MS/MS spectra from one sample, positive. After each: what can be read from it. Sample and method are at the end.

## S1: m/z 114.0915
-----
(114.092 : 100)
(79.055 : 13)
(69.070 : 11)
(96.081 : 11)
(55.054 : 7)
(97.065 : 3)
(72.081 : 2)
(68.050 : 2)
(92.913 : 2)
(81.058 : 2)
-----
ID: The ion is C6H12NO+. Retention 21.7 min. Energy setting: 35.
Peak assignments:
114.092 C6H12NO+ precursor
97.065 C6H9O+ (loss of NH3)
96.081 C6H10N+ (loss of H2O)
79.055 C6H7+ (loss of H2O + NH3)
72.081 C4H10N+ (loss of C2H2O)
69.070 C5H9+ (loss of CH3NO)
68.050 C4H6N+ (loss of C2H6O)
55.054 C4H7+ (loss of C2H5NO)

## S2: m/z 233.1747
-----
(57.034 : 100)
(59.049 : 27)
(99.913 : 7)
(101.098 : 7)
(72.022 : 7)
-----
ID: The ion is C12H25O4+. Retention 21.7 min. Energy setting: 35.
Peak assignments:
59.049 C3H7O+
57.034 C3H5O+

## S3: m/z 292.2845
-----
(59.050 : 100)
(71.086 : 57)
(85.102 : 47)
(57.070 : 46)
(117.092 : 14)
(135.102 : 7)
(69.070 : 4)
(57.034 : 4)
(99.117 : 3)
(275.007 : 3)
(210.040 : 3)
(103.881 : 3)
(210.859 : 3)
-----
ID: Likely formula C16H34O3 ([M+NH4]+, ion C16H38NO3+). Retention 21.7 min. Energy setting: 35.
Peak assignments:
135.102 C6H15O3+
117.092 C6H13O2+
85.102 C6H13+
71.086 C5H11+
69.070 C5H9+
59.050 C3H7O+
57.070 C4H9+

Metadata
Sample origin: Vibrio cholerae
Instrument: Thermo Fusion Orbitrap
Study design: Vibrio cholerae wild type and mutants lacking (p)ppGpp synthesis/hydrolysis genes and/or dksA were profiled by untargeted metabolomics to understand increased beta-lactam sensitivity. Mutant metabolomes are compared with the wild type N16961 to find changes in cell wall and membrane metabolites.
Run details: material: bacterial cells; strain: N16961 background; method: hilic pos; sample source: Bacterial origin; factor: mutanat
Data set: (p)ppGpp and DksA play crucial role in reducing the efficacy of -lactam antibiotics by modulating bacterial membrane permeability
